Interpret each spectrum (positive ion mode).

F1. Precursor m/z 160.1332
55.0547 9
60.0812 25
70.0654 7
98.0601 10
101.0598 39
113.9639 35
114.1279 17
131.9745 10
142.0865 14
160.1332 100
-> Ion formula C8H18NO2+; adduct and structure open. (p = 0.99). RT = 0.5 min.
Assigned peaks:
55.0547 C4H7+ (loss of C4H11NO2)
60.0812 C3H10N+ (loss of C5H8O2)
70.0654 C4H8N+ (loss of C4H10O2)
98.0601 C5H8NO+ (loss of C3H10O)
101.0598 C5H9O2+ (loss of C3H9N)
114.1279 C7H16N+ (loss of CH2O2)
160.1332 C8H18NO2+ precursor

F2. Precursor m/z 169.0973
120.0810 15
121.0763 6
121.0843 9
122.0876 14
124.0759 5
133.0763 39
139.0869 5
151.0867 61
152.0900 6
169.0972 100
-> Ion formula C8H13N2O2+; adduct and structure open. (p = 1.00). RT = 0.5 min.
Assigned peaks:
121.0763 C7H9N2+ (loss of CH4O2)
124.0759 C7H10NO+ (loss of CH3NO)
133.0763 C8H9N2+ (loss of 2 H2O)
139.0869 C7H11N2O+ (loss of CH2O)
151.0867 C8H11N2O+ (loss of H2O)
169.0972 C8H13N2O2+ precursor

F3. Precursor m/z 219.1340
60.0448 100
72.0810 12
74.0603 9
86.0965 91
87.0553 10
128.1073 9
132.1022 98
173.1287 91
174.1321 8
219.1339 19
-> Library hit: Serylleucine; C9H18N2O4; [M+H]+; CC(C)CC(NC(=O)C(N)CO)C(=O)O. Could also be Ser-Ile (CCC(C)C(NC(=O)C(N)CO)C(=O)O). RT = 0.5 min.
Assigned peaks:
60.0448 C2H6NO+ (loss of C7H13NO3)
72.0810 C4H10N+ (loss of C5H9NO4)
74.0603 C3H8NO+ (loss of C6H11NO3)
86.0965 C5H12N+ (loss of C4H7NO4)
87.0553 C3H7N2O+ (loss of C6H12O3)
128.1073 C7H14NO+ (loss of C2H5NO3)
132.1022 C6H14NO2+ (loss of C3H5NO2)
173.1287 C8H17N2O2+ (loss of CH2O2)
219.1339 C9H19N2O4+ precursor

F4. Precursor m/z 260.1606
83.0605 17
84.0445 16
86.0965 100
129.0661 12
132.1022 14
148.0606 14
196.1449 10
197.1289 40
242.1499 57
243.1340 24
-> Likely formula C11H21N3O4 ([M+H]+, ion C11H22N3O4+). (p = 0.99). RT = 0.5 min.
Assigned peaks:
83.0605 C4H7N2+ (loss of C7H15NO4)
84.0445 C4H6NO+ (loss of C7H16N2O3)
86.0965 C5H12N+ (loss of C6H10N2O4)
129.0661 C5H9N2O2+ (loss of C6H13NO2)
132.1022 C6H14NO2+ (loss of C5H8N2O2)
148.0606 C5H10NO4+ (loss of C6H12N2)
196.1449 C10H18N3O+ (loss of CH2O2 + H2O)
197.1289 C10H17N2O2+ (loss of CH5NO2)
242.1499 C11H20N3O3+ (loss of H2O)
243.1340 C11H19N2O4+ (loss of NH3)
Ranked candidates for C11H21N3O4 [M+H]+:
Gln-Ile, CCC(C)C(NC(=O)C(N)CCC(N)=O)C(=O)O 10%
Gln-Leu, CC(C)CC(NC(=O)C(N)CCC(N)=O)C(=O)O 6%
not listed 84%

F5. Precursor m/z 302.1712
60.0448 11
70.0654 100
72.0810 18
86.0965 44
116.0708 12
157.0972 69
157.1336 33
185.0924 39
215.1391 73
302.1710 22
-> Likely formula C13H23N3O5 ([M+H]+, ion C13H24N3O5+). (p = 0.98). RT = 0.5 min.
Assigned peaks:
60.0448 C2H6NO+
70.0654 C4H8N+
72.0810 C4H10N+
86.0965 C5H12N+
116.0708 C5H10NO2+ (loss of C8H14N2O3)
157.0972 C7H13N2O2+ (loss of C6H11NO3)
157.1336 C8H17N2O+ (loss of C5H7NO4)
185.0924 C8H13N2O3+ (loss of C5H11NO2)
215.1391 C10H19N2O3+ (loss of C3H5NO2)
302.1710 C13H24N3O5+ precursor
Ranked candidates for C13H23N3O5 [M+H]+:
Ser-Pro-Val, CC(C)C(NC(=O)C1CCCN1C(=O)C(N)CO)C(=O)O 9%
Pro-Ser-Val, CC(C)C(NC(=O)C(CO)NC(=O)C1CCCN1)C(=O)O 5%
not listed 86%

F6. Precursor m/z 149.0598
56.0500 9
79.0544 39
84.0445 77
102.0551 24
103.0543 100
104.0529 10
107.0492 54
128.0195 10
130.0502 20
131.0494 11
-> Ion formula C9H9O2+; adduct and structure open. May be an in-source fragment. (p = 1.00). RT = 0.5 min.
Assigned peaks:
79.0544 C6H7+ (loss of C3H2O2)
103.0543 C8H7+ (loss of CH2O2)
107.0492 C7H7O+ (loss of C2H2O)
131.0494 C9H7O+ (loss of H2O)

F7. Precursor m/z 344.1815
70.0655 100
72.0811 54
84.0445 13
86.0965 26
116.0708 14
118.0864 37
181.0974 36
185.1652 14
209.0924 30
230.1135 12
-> Likely formula C15H25N3O6 ([M+H]+, ion C15H26N3O6+). (p = 0.95). RT = 0.5 min.
Assigned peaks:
70.0655 C4H8N+
72.0811 C4H10N+
84.0445 C4H6NO+
86.0965 C5H12N+
116.0708 C5H10NO2+
118.0864 C5H12NO2+
181.0974 C9H13N2O2+ (loss of C6H13NO4)
185.1652 C10H21N2O+ (loss of C5H5NO5)
209.0924 C10H13N2O3+ (loss of C5H13NO3)
230.1135 C9H16N3O4+ (loss of C6H10O2)
Ranked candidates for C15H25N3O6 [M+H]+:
Glu-Pro-Val, CC(C)C(NC(=O)C1CCCN1C(=O)C(N)CCC(=O)O)C(=O)O 25%
Glu-Val-Pro, CC(C)C(NC(=O)C(N)CCC(=O)O)C(=O)N1CCCC1C(=O)O 12%
not listed 63%

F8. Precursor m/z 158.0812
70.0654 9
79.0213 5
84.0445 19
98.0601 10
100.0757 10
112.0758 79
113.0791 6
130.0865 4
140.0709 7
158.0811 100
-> Likely formula C7H11NO3 ([M+H]+, ion C7H12NO3+). (p = 0.86). RT = 0.5 min.
Assigned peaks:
70.0654 C4H8N+ (loss of C3H4O3)
84.0445 C4H6NO+ (loss of C3H6O2)
98.0601 C5H8NO+ (loss of C2H4O2)
100.0757 C5H10NO+ (loss of C2H2O2)
112.0758 C6H10NO+ (loss of CH2O2)
130.0865 C6H12NO2+ (loss of CO)
140.0709 C7H10NO2+ (loss of H2O)
158.0811 C7H12NO3+ precursor
Ranked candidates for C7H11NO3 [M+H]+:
1-ethyl-5-oxopyrrolidine-2-carboxylic acid, CCN1C(=O)CCC1C(=O)O 16%
N-acetylproline, CC(=O)N1CCCC1C(=O)O 3%
not listed 81%

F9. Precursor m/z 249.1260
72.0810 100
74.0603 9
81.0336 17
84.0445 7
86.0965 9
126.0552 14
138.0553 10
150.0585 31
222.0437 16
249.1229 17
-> Likely formula C10H20N2O3S ([M+H]+, ion C10H21N2O3S+). (p = 0.88). RT = 0.6 min.
Assigned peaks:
72.0810 C4H10N+ (loss of C6H11NO3S)
74.0603 C3H8NO+ (loss of C7H13NO2S)
81.0336 C5H5O+ (loss of C5H16N2O2S)
84.0445 C4H6NO+ (loss of C6H15NO2S)
86.0965 C5H12N+ (loss of C5H9NO3S)
126.0552 C6H8NO2+ (loss of C4H13NOS)
138.0553 C7H8NO2+ (loss of C3H13NOS)
150.0585 C5H12NO2S+ (loss of C5H9NO)
Ranked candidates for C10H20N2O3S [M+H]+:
CSCCC(NC(=O)C(N)C(C)C)C(=O)O 20%
not listed 80%

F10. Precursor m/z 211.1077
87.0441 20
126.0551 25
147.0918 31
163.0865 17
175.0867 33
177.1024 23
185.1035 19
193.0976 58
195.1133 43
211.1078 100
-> Likely formula C10H14N2O3 ([M+H]+, ion C10H15N2O3+). (p = 0.77). RT = 0.6 min.
Assigned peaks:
87.0441 C4H7O2+ (loss of C6H8N2O)
126.0551 C6H8NO2+ (loss of C4H7NO)
147.0918 C9H11N2+ (loss of CH2O2 + H2O)
163.0865 C9H11N2O+ (loss of CH4O2)
175.0867 C10H11N2O+ (loss of 2 H2O)
193.0976 C10H13N2O2+ (loss of H2O)
211.1078 C10H15N2O3+ precursor

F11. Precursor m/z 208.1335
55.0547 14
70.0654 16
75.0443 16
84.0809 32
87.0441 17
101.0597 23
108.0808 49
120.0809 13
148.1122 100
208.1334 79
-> Ion formula C12H18NO2+; adduct and structure open. (p = 0.93). RT = 0.6 min.
Assigned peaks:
55.0547 C4H7+ (loss of C8H11NO2)
70.0654 C4H8N+ (loss of C8H10O2)
75.0443 C3H7O2+ (loss of C9H11N)
84.0809 C5H10N+ (loss of C7H8O2)
87.0441 C4H7O2+ (loss of C8H11N)
101.0597 C5H9O2+ (loss of C7H9N)
108.0808 C7H10N+ (loss of C5H8O2)
120.0809 C8H10N+ (loss of C4H8O2)
148.1122 C10H14N+ (loss of C2H4O2)
208.1334 C12H18NO2+ precursor

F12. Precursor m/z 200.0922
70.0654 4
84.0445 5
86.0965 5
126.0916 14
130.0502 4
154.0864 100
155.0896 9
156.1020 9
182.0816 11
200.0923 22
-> Tentative composition C9H14NO4+. (p = 0.89). RT = 0.6 min.
Assigned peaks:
84.0445 C4H6NO+ (loss of C5H8O3)
86.0965 C5H12N+ (loss of C4H2O4)
126.0916 C7H12NO+ (loss of C2H2O3)
130.0502 C5H8NO3+ (loss of C4H6O)
154.0864 C8H12NO2+ (loss of CH2O2)
156.1020 C8H14NO2+ (loss of CO2)
182.0816 C9H12NO3+ (loss of H2O)
200.0923 C9H14NO4+ precursor

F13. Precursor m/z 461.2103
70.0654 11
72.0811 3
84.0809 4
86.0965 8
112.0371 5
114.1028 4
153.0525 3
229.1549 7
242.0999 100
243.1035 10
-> Ion formula C18H34N2NaO10+; adduct and structure open. (p = 0.92). RT = 0.6 min.
Assigned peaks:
70.0654 C4H8N+
84.0809 C5H10N+
86.0965 C5H12N+
112.0371 C3H7NNaO2+
229.1549 C11H21N2O3+
242.0999 C9H17NNaO5+

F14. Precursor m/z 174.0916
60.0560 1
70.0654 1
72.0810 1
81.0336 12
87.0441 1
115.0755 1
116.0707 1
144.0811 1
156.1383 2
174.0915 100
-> Ion formula C11H12NO+; adduct and structure open. (p = 0.93). RT = 0.6 min.
Assigned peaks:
70.0654 C4H8N+ (loss of C7H4O)
81.0336 C5H5O+ (loss of C6H7N)
144.0811 C10H10N+ (loss of CH2O)
174.0915 C11H12NO+ precursor

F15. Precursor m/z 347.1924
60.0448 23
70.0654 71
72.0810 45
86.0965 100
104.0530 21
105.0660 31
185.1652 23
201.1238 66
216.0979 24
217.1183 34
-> Likely formula C14H26N4O6 ([M+H]+, ion C14H27N4O6+). (p = 0.97). RT = 0.6 min.
Assigned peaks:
60.0448 C2H6NO+
70.0654 C4H8N+
72.0810 C4H10N+
86.0965 C5H12N+
105.0660 C3H9N2O2+
185.1652 C10H21N2O+ (loss of C4H6N2O5)
201.1238 C9H17N2O3+ (loss of C5H10N2O3)
216.0979 C8H14N3O4+ (loss of C6H13NO2)
217.1183 C9H17N2O4+ (loss of C5H10N2O2)

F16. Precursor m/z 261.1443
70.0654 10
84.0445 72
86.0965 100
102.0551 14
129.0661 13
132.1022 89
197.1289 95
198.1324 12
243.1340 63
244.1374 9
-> Likely formula C11H20N2O5 ([M+H]+, ion C11H21N2O5+). (p = 0.98). RT = 0.6 min.
Assigned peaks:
70.0654 C4H8N+ (loss of C7H13NO5)
84.0445 C4H6NO+ (loss of C7H15NO4)
86.0965 C5H12N+ (loss of C6H9NO5)
102.0551 C4H8NO2+ (loss of C7H13NO3)
129.0661 C5H9N2O2+ (loss of C6H12O3)
132.1022 C6H14NO2+ (loss of C5H7NO3)
197.1289 C10H17N2O2+ (loss of CH2O2 + H2O)
243.1340 C11H19N2O4+ (loss of H2O)
Ranked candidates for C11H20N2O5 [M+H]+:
glutamylisoleucine, CCC(C)C(NC(=O)C(N)CCC(=O)O)C(=O)O 43%
Glu-Leu, CC(C)CC(NC(=O)C(N)CCC(=O)O)C(=O)O 3%
gamma-Glu-Ile, CCC(C)C(NC(=O)CCC(N)C(=O)O)C(=O)O 3%
not listed 51%

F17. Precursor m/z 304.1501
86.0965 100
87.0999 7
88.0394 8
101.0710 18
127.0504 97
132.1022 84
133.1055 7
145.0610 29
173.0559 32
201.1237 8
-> Likely formula C12H21N3O6 ([M+H]+, ion C12H22N3O6+). (p = 0.98). RT = 0.6 min.
Assigned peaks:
86.0965 C5H12N+
88.0394 C3H6NO2+
101.0710 C4H9N2O+
127.0504 C5H7N2O2+ (loss of C7H15NO4)
132.1022 C6H14NO2+ (loss of C6H8N2O4)
145.0610 C5H9N2O3+ (loss of C7H13NO3)
173.0559 C6H9N2O4+ (loss of C6H13NO2)
201.1237 C9H17N2O3+ (loss of C3H5NO3)
Ranked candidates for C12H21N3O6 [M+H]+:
Gly-Asp-Leu, CC(C)CC(NC(=O)C(CC(=O)O)NC(=O)CN)C(=O)O 11%
Gly-Asp-Ile, CCC(C)C(NC(=O)C(CC(=O)O)NC(=O)CN)C(=O)O 11%
not listed 78%

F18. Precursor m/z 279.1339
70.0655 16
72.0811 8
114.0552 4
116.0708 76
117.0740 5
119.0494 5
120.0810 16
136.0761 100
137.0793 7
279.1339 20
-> Putatively tyrosyl-proline (C14H18N2O4, [M+H]+): NC(Cc1ccc(O)cc1)C(=O)N1CCCC1C(=O)O. RT = 0.7 min.
Assigned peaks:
70.0655 C4H8N+ pyrrolinium (proline/pyrrolidine immonium)
72.0811 C4H10N+
114.0552 C5H8NO2+ (loss of C9H11NO2)
116.0708 C5H10NO2+ (loss of C9H9NO2)
119.0494 C8H7O+ (loss of C6H12N2O3)
120.0810 C8H10N+ phenylalanine immonium
136.0761 C8H10NO+ tyrosine immonium
279.1339 C14H19N2O4+ precursor

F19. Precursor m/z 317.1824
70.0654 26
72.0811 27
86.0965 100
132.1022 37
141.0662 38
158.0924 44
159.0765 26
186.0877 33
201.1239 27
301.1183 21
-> Likely formula C13H24N4O5 ([M+H]+, ion C13H25N4O5+). (p = 0.98). RT = 0.7 min.
Assigned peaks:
70.0654 C4H8N+
72.0811 C4H10N+
86.0965 C5H12N+
132.1022 C6H14NO2+ (loss of C7H11N3O3)
141.0662 C6H9N2O2+ (loss of C7H16N2O3)
158.0924 C6H12N3O2+ (loss of C7H13NO3)
159.0765 C6H11N2O3+ (loss of C7H14N2O2)
186.0877 C7H12N3O3+ (loss of C6H13NO2)
201.1239 C9H17N2O3+ (loss of C4H8N2O2)
Ranked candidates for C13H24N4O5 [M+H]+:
Asn-Ala-Ile, CCC(C)C(NC(=O)C(C)NC(=O)C(N)CC(N)=O)C(=O)O 11%
Asn-Ala-Leu, CC(C)CC(NC(=O)C(C)NC(=O)C(N)CC(N)=O)C(=O)O 11%
not listed 78%

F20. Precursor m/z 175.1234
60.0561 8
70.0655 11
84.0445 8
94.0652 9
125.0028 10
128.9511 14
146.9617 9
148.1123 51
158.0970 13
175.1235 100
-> Ion formula C11H15N2+; adduct and structure open. May be an in-source fragment. (p = 0.96). RT = 0.8 min.
Assigned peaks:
70.0655 C4H8N+ (loss of C7H7N)
94.0652 C6H8N+ (loss of C5H7N)
148.1123 C10H14N+ (loss of HCN)
158.0970 C11H12N+ (loss of NH3)
175.1235 C11H15N2+ precursor

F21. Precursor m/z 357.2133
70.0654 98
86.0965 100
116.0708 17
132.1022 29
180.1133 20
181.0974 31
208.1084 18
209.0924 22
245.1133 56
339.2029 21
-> Likely formula C16H28N4O5 ([M+H]+, ion C16H29N4O5+). (p = 0.99). RT = 0.8 min.
Assigned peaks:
70.0654 C4H8N+
86.0965 C5H12N+
116.0708 C5H10NO2+
132.1022 C6H14NO2+
180.1133 C9H14N3O+ (loss of C7H15NO4)
181.0974 C9H13N2O2+ (loss of C7H16N2O3)
208.1084 C10H14N3O2+ (loss of C6H15NO3)
209.0924 C10H13N2O3+ (loss of C6H16N2O2)
245.1133 C10H17N2O5+ (loss of C6H12N2)
339.2029 C16H27N4O4+ (loss of H2O)

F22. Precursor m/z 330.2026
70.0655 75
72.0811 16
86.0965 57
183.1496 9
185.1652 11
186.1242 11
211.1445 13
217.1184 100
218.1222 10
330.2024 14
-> Likely formula C15H27N3O5 ([M+H]+, ion C15H28N3O5+). (p = 0.96). RT = 0.8 min.
Assigned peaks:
70.0655 C4H8N+
72.0811 C4H10N+
86.0965 C5H12N+
183.1496 C10H19N2O+ (loss of C5H9NO4)
185.1652 C10H21N2O+ (loss of C5H7NO4)
186.1242 C8H16N3O2+ (loss of C7H12O3)
211.1445 C11H19N2O2+ (loss of C4H9NO3)
217.1184 C9H17N2O4+ (loss of C6H11NO)
330.2024 C15H28N3O5+ precursor
Ranked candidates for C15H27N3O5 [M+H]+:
Ile-Pro-Thr, CCC(C)C(N)C(=O)N1CCCC1C(=O)NC(C(=O)O)C(C)O 9%
Leu-Pro-Thr, CC(C)CC(N)C(=O)N1CCCC1C(=O)NC(C(=O)O)C(C)O 6%
not listed 85%

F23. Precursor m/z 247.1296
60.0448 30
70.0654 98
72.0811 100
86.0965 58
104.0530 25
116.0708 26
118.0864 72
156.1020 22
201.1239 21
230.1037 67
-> Likely formula C10H18N2O5 ([M+H]+, ion C10H19N2O5+). (p = 0.94). RT = 0.8 min.
Assigned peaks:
60.0448 C2H6NO+ (loss of C8H13NO4)
70.0654 C4H8N+ (loss of C6H11NO5)
72.0811 C4H10N+ (loss of C6H9NO5)
86.0965 C5H12N+ (loss of C5H7NO5)
116.0708 C5H10NO2+ (loss of C5H9NO3)
118.0864 C5H12NO2+ (loss of C5H7NO3)
156.1020 C8H14NO2+ (loss of C2H5NO3)
201.1239 C9H17N2O3+ (loss of CH2O2)
Ranked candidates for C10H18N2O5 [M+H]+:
gamma-glutamylvaline, CC(C)C(NC(=O)CCC(N)C(=O)O)C(=O)O 23%
2-amino-5-[[(1S)-1-carboxybutyl]amino]-5-oxopentanoic acid, CCCC(NC(=O)CCC(N)C(=O)O)C(=O)O 17%
not listed 60%

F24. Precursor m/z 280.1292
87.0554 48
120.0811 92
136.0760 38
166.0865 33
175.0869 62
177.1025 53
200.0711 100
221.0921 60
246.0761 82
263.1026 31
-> Neutral formula C13H17N3O4 ([M+H]+); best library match asparaginyl-phenylalanine, SMILES NC(=O)CC(N)C(=O)NC(Cc1ccccc1)C(=O)O. RT = 0.8 min.
Assigned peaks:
87.0554 C3H7N2O+ (loss of C10H11NO3)
120.0811 C8H10N+ phenylalanine immonium
166.0865 C9H12NO2+ (loss of C4H6N2O2)
175.0869 C10H11N2O+ (loss of C3H7NO3)
177.1025 C10H13N2O+ (loss of C3H5NO3)
200.0711 C12H10NO2+ (loss of CH8N2O2)
221.0921 C11H13N2O3+ (loss of C2H5NO)
263.1026 C13H15N2O4+ (loss of NH3)

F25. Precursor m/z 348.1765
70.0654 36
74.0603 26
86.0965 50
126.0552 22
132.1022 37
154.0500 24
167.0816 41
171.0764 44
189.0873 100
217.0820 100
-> Likely formula C14H25N3O7 ([M+H]+, ion C14H26N3O7+). (p = 0.98). RT = 0.9 min.
Assigned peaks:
70.0654 C4H8N+
74.0603 C3H8NO+
86.0965 C5H12N+
126.0552 C6H8NO2+
132.1022 C6H14NO2+
154.0500 C7H8NO3+ (loss of C7H18N2O4)
167.0816 C8H11N2O2+ (loss of C6H15NO5)
171.0764 C7H11N2O3+ (loss of C7H15NO4)
189.0873 C7H13N2O4+ (loss of C7H13NO3)
217.0820 C8H13N2O5+ (loss of C6H13NO2)

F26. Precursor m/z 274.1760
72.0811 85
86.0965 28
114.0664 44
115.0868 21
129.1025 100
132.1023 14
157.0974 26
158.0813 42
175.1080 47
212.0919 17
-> Tentative composition C12H24N3O4+. Likely class: Carboxylic acids and derivatives. (p = 0.80). RT = 0.9 min.
Assigned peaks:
72.0811 C4H10N+
86.0965 C5H12N+ (loss of C7H12N2O4)
114.0664 C4H8N3O+ (loss of C8H16O3)
115.0868 C5H11N2O+ (loss of C7H13NO3)
129.1025 C6H13N2O+ (loss of C6H11NO3)
132.1023 C6H14NO2+ (loss of C6H10N2O2)
157.0974 C7H13N2O2+ (loss of C5H11NO2)
158.0813 C7H12NO3+ (loss of C5H12N2O)
175.1080 C7H15N2O3+ (loss of C5H9NO)
Ranked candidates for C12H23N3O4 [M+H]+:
Gly-Val-Val, CC(C)C(NC(=O)C(NC(=O)CN)C(C)C)C(=O)O 15%
Val-Gly-Val, CC(C)C(N)C(=O)NCC(=O)NC(C(=O)O)C(C)C 7%
CCNC(=O)CCC(NC(=O)C(N)C(C)C)C(=O)O 3%
not listed 75%

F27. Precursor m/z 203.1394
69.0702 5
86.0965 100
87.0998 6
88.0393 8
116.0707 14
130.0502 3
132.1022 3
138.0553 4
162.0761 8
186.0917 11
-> Likely formula C9H18N2O3 ([M+H]+, ion C9H19N2O3+). (p = 0.92). RT = 0.9 min.
Assigned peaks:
69.0702 C5H9+ (loss of C4H10N2O3)
86.0965 C5H12N+ (loss of C4H7NO3)
88.0393 C3H6NO2+ (loss of C6H13NO)
116.0707 C5H10NO2+ (loss of C4H9NO)
Ranked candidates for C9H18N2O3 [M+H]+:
Ala-Ile, CCC(C)C(NC(=O)C(C)N)C(=O)O 11%
Ala-Leu, CC(C)CC(NC(=O)C(C)N)C(=O)O 4%
not listed 85%

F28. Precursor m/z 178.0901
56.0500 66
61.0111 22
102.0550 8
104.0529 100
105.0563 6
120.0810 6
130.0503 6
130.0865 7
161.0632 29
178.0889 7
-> [M+H]+ of Methionine ethyl ester (C7H15NO2S); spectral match. CCOC(=O)C(N)CCSC. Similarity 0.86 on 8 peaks. RT = 0.9 min.
Assigned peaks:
56.0500 C3H6N+ (loss of C4H10O2S)
61.0111 C2H5S+ (loss of C5H11NO2)
102.0550 C4H8NO2+ (loss of C3H8S)
104.0529 C4H10NS+ (loss of C3H6O2)
130.0865 C6H12NO2+ (loss of CH4S)
161.0632 C7H13O2S+ (loss of NH3)
178.0889 C7H16NO2S+ precursor

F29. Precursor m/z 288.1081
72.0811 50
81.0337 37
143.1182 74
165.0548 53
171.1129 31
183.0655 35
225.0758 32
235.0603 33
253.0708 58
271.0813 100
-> Ion formula C12H18NO7+; adduct and structure open. (p = 0.99). RT = 0.9 min.
Assigned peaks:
81.0337 C5H5O+
165.0548 C9H9O3+ (loss of C3H9NO4)
183.0655 C9H11O4+ (loss of C3H7NO3)
225.0758 C11H13O5+ (loss of CH5NO2)
235.0603 C12H11O5+ (loss of 2 H2O + NH3)
253.0708 C12H13O6+ (loss of H2O + NH3)
271.0813 C12H15O7+ (loss of NH3)

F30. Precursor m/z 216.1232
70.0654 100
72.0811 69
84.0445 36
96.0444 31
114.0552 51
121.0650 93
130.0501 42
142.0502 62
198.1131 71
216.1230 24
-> Likely formula C10H17NO4 ([M+H]+, ion C10H18NO4+). (p = 0.94). RT = 0.9 min.
Assigned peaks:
70.0654 C4H8N+ (loss of C6H10O4)
72.0811 C4H10N+ (loss of C6H8O4)
84.0445 C4H6NO+ (loss of C6H12O3)
96.0444 C5H6NO+ (loss of C5H12O3)
114.0552 C5H8NO2+ (loss of C5H10O2)
121.0650 C8H9O+ (loss of C2H9NO3)
130.0501 C5H8NO3+ (loss of C5H10O)
142.0502 C6H8NO3+ (loss of C4H10O)
198.1131 C10H16NO3+ (loss of H2O)
216.1230 C10H18NO4+ precursor
Ranked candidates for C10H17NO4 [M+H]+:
CC(C)(O)CCN1C(=O)CCC1C(=O)O 42%
not listed 58%

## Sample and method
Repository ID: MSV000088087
